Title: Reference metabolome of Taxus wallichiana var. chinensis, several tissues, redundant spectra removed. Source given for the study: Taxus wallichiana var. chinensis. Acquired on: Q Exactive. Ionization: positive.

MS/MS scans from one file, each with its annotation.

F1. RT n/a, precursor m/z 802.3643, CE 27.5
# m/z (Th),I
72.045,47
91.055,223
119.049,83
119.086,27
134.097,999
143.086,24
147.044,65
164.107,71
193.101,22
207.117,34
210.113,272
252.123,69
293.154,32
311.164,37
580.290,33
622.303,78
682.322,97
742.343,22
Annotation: Likely formula C41H55NO15 ([M+H]+, ion C41H56NO15+). (p = 0.96).
Peak assignments: 72.045 C3H6NO+ | 91.055 C7H7+ | 119.049 C8H7O+ | 134.097 C9H12N+ | 147.044 C9H7O2+ | 164.107 C10H14NO+ | 210.113 C11H16NO3+ | 252.123 C13H18NO4+ | 622.303 C35H44NO9+ | 682.322 C37H48NO11+

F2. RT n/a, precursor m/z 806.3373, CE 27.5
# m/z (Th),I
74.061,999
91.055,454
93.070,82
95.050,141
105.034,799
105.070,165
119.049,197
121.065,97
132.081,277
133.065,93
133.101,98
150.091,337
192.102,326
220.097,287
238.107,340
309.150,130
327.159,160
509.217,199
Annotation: Likely formula C43H51NO14 ([M+H]+, ion C43H52NO14+). (p = 0.97).
Peak assignments: 74.061 C3H8NO+ | 91.055 C7H7+ | 93.070 C7H9+ | 95.050 C6H7O+ | 105.034 C7H5O+ | 105.070 C8H9+ | 119.049 C8H7O+ | 121.065 C8H9O+ | 132.081 C9H10N+ | 133.065 C9H9O+ | 133.101 C10H13+ | 150.091 C9H12NO+ | 192.102 C11H14NO2+ | 220.097 C12H14NO3+ | 238.107 C12H16NO4+ | 327.159 C20H23O4+ | 509.217 C29H33O8+

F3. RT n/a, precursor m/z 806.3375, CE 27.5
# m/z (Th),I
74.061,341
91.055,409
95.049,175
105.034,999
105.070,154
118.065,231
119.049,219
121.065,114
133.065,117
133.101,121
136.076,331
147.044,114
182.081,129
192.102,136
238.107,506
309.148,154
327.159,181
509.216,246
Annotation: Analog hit: Taxol C | CCCCCC(=O)NC(c1ccccc1)C(O)C(=O)OC1CC2(O)C(OC(=O)c3ccccc3)C3C4(OC(C)=O)COC4CC(O)C3(C)C(=O)C(OC(C)=O)C(=C1C)C2(C)C | [M+H]+ | delta -42.0470 | -C3H6. 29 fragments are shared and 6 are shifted. Likely C43H51NO14, observed as [M+H]+. Treat the relationship as a lead only.
Peak assignments: 74.061 C3H8NO+ | 91.055 C7H7+ | 95.049 C6H7O+ | 105.034 C7H5O+ | 105.070 C8H9+ | 118.065 C8H8N+ | 119.049 C8H7O+ | 121.065 C8H9O+ | 133.065 C9H9O+ | 133.101 C10H13+ | 136.076 C8H10NO+ | 182.081 C9H12NO3+ | 192.102 C11H14NO2+ | 238.107 C12H16NO4+ | 327.159 C20H23O4+ | 509.216 C29H33O8+

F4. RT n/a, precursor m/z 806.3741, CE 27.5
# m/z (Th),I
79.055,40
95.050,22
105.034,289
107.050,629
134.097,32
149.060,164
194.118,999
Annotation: Unknown.

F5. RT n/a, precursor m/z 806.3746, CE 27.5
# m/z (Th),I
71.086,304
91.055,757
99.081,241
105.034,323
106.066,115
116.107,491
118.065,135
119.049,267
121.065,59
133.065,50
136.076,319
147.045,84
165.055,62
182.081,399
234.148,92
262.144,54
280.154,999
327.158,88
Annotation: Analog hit: Taxol C | CCCCCC(=O)NC(c1ccccc1)C(O)C(=O)OC1CC2(O)C(OC(=O)c3ccccc3)C3C4(OC(C)=O)COC4CC(O)C3(C)C(=O)C(OC(C)=O)C(=C1C)C2(C)C | [M+H]+ | delta -42.0106 | -C2H2O. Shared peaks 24, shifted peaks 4. That gives C44H55NO13 ([M+H]+). The scaffold is a hypothesis.
Peak assignments: 71.086 C5H11+ | 91.055 C7H7+ | 99.081 C6H11O+ | 105.034 C7H5O+ | 106.066 C7H8N+ | 116.107 C6H14NO+ | 118.065 C8H8N+ | 119.049 C8H7O+ | 121.065 C8H9O+ | 133.065 C9H9O+ | 136.076 C8H10NO+ | 182.081 C9H12NO3+ | 234.148 C14H20NO2+ | 262.144 C15H20NO3+ | 280.154 C15H22NO4+

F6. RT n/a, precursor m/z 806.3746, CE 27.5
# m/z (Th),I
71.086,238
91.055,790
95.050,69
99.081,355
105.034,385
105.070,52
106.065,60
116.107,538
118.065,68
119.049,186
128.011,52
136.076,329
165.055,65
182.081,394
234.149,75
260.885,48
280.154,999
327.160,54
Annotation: The ion is C44H56NO13+. (p = 1.00).
Peak assignments: 71.086 C5H11+ | 91.055 C7H7+ | 95.050 C6H7O+ | 99.081 C6H11O+ | 105.034 C7H5O+ | 105.070 C8H9+ | 106.065 C7H8N+ | 116.107 C6H14NO+ | 118.065 C8H8N+ | 119.049 C8H7O+ | 136.076 C8H10NO+ | 165.055 C9H9O3+ | 182.081 C9H12NO3+ | 234.149 C14H20NO2+ | 280.154 C15H22NO4+ | 327.160 C20H23O4+

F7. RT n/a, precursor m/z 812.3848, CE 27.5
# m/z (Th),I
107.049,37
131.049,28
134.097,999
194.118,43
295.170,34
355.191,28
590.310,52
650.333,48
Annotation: Unassigned.

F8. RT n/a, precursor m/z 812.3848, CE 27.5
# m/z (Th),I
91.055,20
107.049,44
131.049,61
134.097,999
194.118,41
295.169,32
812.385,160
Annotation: Unassigned.

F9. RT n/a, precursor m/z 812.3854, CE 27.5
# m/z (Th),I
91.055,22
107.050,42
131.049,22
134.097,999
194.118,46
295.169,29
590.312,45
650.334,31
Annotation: No annotation.

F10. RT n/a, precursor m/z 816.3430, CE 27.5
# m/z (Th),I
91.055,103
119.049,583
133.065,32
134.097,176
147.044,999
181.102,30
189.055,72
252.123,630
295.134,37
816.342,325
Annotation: The ion is C41H54NO16+. (p = 0.94).
Peak assignments: 91.055 C7H7+ | 119.049 C8H7O+ | 134.097 C9H12N+ | 147.044 C9H7O2+ | 189.055 C11H9O3+ | 252.123 C13H18NO4+ | 816.342 precursor

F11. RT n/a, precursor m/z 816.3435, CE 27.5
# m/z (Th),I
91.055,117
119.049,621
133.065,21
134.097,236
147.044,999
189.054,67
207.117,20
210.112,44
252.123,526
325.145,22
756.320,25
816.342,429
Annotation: The ion is C41H54NO16+. (p = 0.94).
Peak assignments: 91.055 C7H7+ | 119.049 C8H7O+ | 134.097 C9H12N+ | 147.044 C9H7O2+ | 189.054 C11H9O3+ | 210.112 C11H16NO3+ | 252.123 C13H18NO4+ | 816.342 precursor

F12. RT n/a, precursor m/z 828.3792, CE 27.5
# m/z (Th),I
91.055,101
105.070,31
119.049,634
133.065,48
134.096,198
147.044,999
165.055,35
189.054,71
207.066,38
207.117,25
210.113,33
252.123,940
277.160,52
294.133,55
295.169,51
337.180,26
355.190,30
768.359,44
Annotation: Likely formula C43H57NO15 ([M+H]+, ion C43H58NO15+). (p = 0.96).
Peak assignments: 91.055 C7H7+ | 119.049 C8H7O+ | 133.065 C9H9O+ | 134.096 C9H12N+ | 147.044 C9H7O2+ | 189.054 C11H9O3+ | 252.123 C13H18NO4+ | 277.160 C20H21O+ | 294.133 C15H20NO5+ | 295.169 C20H23O2+ | 768.359 C41H54NO13+ (C2H4O2 lost)

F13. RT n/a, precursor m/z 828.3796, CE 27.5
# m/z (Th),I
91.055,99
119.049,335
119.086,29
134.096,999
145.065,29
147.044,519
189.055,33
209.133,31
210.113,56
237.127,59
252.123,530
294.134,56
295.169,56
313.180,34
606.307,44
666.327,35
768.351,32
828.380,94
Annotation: Likely formula C43H57NO15 ([M+H]+, ion C43H58NO15+). (p = 0.95).
Peak assignments: 91.055 C7H7+ | 119.049 C8H7O+ | 134.096 C9H12N+ | 147.044 C9H7O2+ | 210.113 C11H16NO3+ | 237.127 C17H17O+ | 252.123 C13H18NO4+ | 294.134 C15H20NO5+ | 295.169 C20H23O2+ | 606.307 C35H44NO8+ | 828.380 precursor

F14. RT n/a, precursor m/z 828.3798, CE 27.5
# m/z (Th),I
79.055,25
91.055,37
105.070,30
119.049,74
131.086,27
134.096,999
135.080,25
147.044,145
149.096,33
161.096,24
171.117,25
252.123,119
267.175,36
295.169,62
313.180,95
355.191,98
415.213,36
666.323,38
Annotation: No confident match or formula.

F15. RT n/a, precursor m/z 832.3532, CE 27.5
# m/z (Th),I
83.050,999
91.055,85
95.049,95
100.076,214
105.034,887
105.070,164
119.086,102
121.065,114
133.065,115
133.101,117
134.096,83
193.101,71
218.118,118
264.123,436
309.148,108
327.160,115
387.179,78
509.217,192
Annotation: Likely formula C45H53NO14 ([M+H]+, ion C45H54NO14+). (p = 0.98).
Peak assignments: 83.050 C5H7O+ | 91.055 C7H7+ | 95.049 C6H7O+ | 100.076 C5H10NO+ | 105.034 C7H5O+ | 105.070 C8H9+ | 119.086 C9H11+ | 121.065 C8H9O+ | 133.065 C9H9O+ | 133.101 C10H13+ | 134.096 C9H12N+ | 193.101 C15H13+ | 218.118 C13H16NO2+ | 264.123 C14H18NO4+ | 309.148 C20H21O3+ | 327.160 C20H23O4+ | 387.179 C22H27O6+ | 509.217 C29H33O8+

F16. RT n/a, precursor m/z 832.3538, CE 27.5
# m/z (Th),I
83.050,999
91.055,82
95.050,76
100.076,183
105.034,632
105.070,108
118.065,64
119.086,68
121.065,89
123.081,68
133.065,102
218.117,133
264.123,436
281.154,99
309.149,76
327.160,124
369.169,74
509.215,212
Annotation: Likely formula C45H53NO14 ([M+H]+, ion C45H54NO14+). (p = 0.98).
Peak assignments: 83.050 C5H7O+ | 91.055 C7H7+ | 95.050 C6H7O+ | 100.076 C5H10NO+ | 105.034 C7H5O+ | 105.070 C8H9+ | 118.065 C8H8N+ | 119.086 C9H11+ | 121.065 C8H9O+ | 123.081 C8H11O+ | 133.065 C9H9O+ | 218.117 C13H16NO2+ | 264.123 C14H18NO4+ | 281.154 C19H21O2+ | 309.149 C20H21O3+ | 327.160 C20H23O4+

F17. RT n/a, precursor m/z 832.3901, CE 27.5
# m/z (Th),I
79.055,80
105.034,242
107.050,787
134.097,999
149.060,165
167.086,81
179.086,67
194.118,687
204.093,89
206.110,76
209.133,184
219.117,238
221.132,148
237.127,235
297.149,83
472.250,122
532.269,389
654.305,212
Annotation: Likely formula C46H57NO13 ([M+H]+, ion C46H58NO13+). (p = 0.93).
Peak assignments: 79.055 C6H7+ | 105.034 C7H5O+ | 107.050 C7H7O+ | 134.097 C9H12N+ | 149.060 C9H9O2+ | 167.086 C13H11+ | 179.086 C14H11+ | 194.118 C11H16NO2+ | 209.133 C16H17+ | 219.117 C17H15+ | 221.132 C17H17+ | 237.127 C17H17O+ | 297.149 C19H21O3+ | 472.250 C30H34NO4+ | 532.269 C32H38NO6+ | 654.305 C39H44NO8+

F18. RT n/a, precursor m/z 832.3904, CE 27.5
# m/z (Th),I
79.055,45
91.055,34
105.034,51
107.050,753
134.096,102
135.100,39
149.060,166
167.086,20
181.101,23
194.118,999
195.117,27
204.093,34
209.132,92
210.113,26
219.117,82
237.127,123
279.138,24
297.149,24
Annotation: The ion is C46H58NO13+. (p = 0.93).
Peak assignments: 79.055 C6H7+ | 105.034 C7H5O+ | 107.050 C7H7O+ | 134.096 C9H12N+ | 149.060 C9H9O2+ | 194.118 C11H16NO2+ | 209.132 C16H17+ | 219.117 C17H15+ | 237.127 C17H17O+

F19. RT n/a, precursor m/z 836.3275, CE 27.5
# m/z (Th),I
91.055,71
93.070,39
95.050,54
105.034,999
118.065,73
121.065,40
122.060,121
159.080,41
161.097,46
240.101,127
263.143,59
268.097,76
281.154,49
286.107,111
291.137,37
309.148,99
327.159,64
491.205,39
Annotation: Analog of Paclitaxel (CC(=O)OC1C(=O)C2(C)C(O)CC3OCC3(OC(C)=O)C2C(OC(=O)c2ccccc2)C2(O)CC(OC(=O)C(O)C(N=C(O)c3ccccc3)c3ccccc3)C(C)=C1C2(C)C); mass difference -18.0106, -H2O. 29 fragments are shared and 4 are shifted. That gives C47H50NO13+. Probably water lost: an anhydro form, or an in-source dehydration ion of the same compound; the site is not known. The formula is firmer than the structure.
Peak assignments: 91.055 C7H7+ | 93.070 C7H9+ | 95.050 C6H7O+ | 105.034 C7H5O+ | 118.065 C8H8N+ | 121.065 C8H9O+ | 122.060 C7H8NO+ | 159.080 C11H11O+ | 161.097 C11H13O+ | 240.101 C15H14NO2+ | 263.143 C19H19O+ | 268.097 C16H14NO3+ | 281.154 C19H21O2+ | 286.107 C16H16NO4+ | 291.137 C20H19O2+ | 309.148 C20H21O3+ | 327.159 C20H23O4+

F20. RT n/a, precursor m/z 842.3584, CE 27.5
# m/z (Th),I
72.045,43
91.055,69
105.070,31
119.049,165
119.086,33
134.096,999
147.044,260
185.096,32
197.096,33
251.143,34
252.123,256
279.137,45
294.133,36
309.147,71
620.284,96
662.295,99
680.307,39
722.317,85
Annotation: Likely formula C43H55NO16 ([M+H]+, ion C43H56NO16+). (p = 0.97).
Peak assignments: 72.045 C3H6NO+ | 91.055 C7H7+ | 119.049 C8H7O+ | 134.096 C9H12N+ | 147.044 C9H7O2+ | 252.123 C13H18NO4+ | 662.295 C37H44NO10+ | 722.317 C39H48NO12+
